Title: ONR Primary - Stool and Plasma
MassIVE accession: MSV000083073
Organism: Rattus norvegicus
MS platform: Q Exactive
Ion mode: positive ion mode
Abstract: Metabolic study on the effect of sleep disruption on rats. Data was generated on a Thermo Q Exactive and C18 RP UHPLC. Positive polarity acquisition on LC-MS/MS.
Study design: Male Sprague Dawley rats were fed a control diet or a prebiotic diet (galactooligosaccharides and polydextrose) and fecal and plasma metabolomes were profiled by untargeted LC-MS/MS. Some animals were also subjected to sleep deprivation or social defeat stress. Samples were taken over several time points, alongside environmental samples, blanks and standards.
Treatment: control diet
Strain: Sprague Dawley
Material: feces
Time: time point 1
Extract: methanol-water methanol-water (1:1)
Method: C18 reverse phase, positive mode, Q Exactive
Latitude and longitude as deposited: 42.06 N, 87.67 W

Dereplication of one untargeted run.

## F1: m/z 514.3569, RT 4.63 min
major (50-100%): 131.070 [C6H11O3+]; 59.050 [C3H7O+]
minor (0-15%): 117.091 [C6H13O2+]; 103.076 [C5H11O2+]
Interpretation: Ion C24H52NO10+, likely [M+NH4]+ of C24H48O10; structure open.
Ranked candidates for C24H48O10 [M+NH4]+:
- CC(O)COC(C)COC(C)COC(C)COC(C)COC(C)COC(C)COC(C)C(=O)O (in silico): 0.16
- CC(O)COC(C)COC(C)COC(C)C(=O)OC(C)COC(C)COC(C)COC(C)CO: 0.08
- CC(O)COC(C)COC(C)COC(C)COC(C)COC(C)COC(C)COCCC(=O)O: 0.04
- none of these: 0.72

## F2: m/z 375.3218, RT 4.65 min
major (50-100%): 357.311 [C20H41N2O3+ (loss of H2O)]; 310.273 [C19H36NO2+ (loss of CH7NO2)]; 86.097 [C5H12N+]; 70.066 [C4H8N+]
moderate (15-50%): 375.322 [C20H43N2O4+ (precursor)]; 339.301 [C20H39N2O2+ (loss of 2 H2O)]; 234.148; 109.102 [C8H13+]; 95.086 [C7H11+]; 81.070 [C6H9+]; 69.071 [C5H9+]; 58.066 [C3H8N+]
minor (0-15%): 358.315; 357.266; 354.189; 311.278; 292.264 [C19H34NO+ (loss of CH9NO3)]; 259.063; 174.893; 123.117 [C9H15+]; 88.076 [C4H10NO+]; 83.086 [C6H11+]
Interpretation: The ion is C20H43N2O4+.

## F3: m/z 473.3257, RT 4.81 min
major (50-100%): 397.274; 173.132 [C13H17+]; 161.132 [C12H17+]; 159.117 [C12H15+]; 97.065 [C6H9O+]
moderate (15-50%): 473.325 [C29H45O5+ (precursor)]; 455.314; 437.305 [C29H41O3+ (loss of 2 H2O)]; 217.158 [C15H21O+]; 213.164 [C16H21+]; 201.165 [C15H21+]; 199.148 [C15H19+]; 191.143 [C13H19O+]; 187.148 [C14H19+]; 175.148 [C13H19+]; 171.117 [C13H15+]; 157.101 [C12H13+]; 147.117 [C11H15+]; 145.101 [C11H13+]; 135.117 [C10H15+]; 133.101 [C10H13+]; 131.085 [C10H11+]; 121.101 [C9H13+]; 119.086 [C9H11+]; 109.102 [C8H13+]; 107.086 [C8H11+]; 105.070 [C8H9+]; 95.086 [C7H11+]
Interpretation: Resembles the [M+H-H2O]+ spectrum of Asiatic Acid (CC1CCC2(C(=O)O)CCC3(C)C(=CCC4C5(C)CC(O)C(O)C(C)(CO)C5CCC43C)C2C1C, m/z 471.3469); the precursor differs by +O -CH2. That gives C29H45O5+. The scaffold is a hypothesis.

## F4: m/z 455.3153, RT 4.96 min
major (50-100%): 455.314 [C29H43O4+ (precursor)]; 437.303; 187.148 [C14H19+]; 185.132 [C14H17+]; 159.117 [C12H15+]; 121.101 [C9H13+]; 95.086 [C7H11+]
moderate (15-50%): 409.310 [C28H41O2+ (loss of CH2O2)]; 391.299; 289.179; 201.164 [C15H21+]; 199.148 [C15H19+]; 175.148 [C13H19+]; 173.133 [C13H17+]; 171.117 [C13H15+]; 163.148 [C12H19+]; 161.133 [C12H17+]; 157.101 [C12H13+]; 149.132 [C11H17+]; 147.117 [C11H15+]; 145.101 [C11H13+]; 135.117 [C10H15+]; 133.101 [C10H13+]; 119.086 [C9H11+]; 109.102 [C8H13+]; 107.086 [C8H11+]; 93.070 [C7H9+]; 81.070 [C6H9+]
Interpretation: Level 3: related to the [M+H-H2O]+ ion of Asiatic Acid, CC1CCC2(C(=O)O)CCC3(C)C(=CCC4C5(C)CC(O)C(O)C(C)(CO)C5CCC43C)C2C1C, with -CH4 (-16.0313 Da). Ion formula C29H43O4+. The formula is firmer than the structure.

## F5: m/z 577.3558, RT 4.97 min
major (50-100%): 577.357 [C27H54NaO11+ (precursor)]; 505.336 [C24H50NaO9+ (loss of C3H4O2)]
minor (0-15%): 506.339; 500.485; 493.542; 454.198; 302.995; 201.914; 60.943
Interpretation: Ion C27H54NaO11+, likely [M+Na]+ of C27H54O11; structure open. Another ion of the same compound would help confirm this.
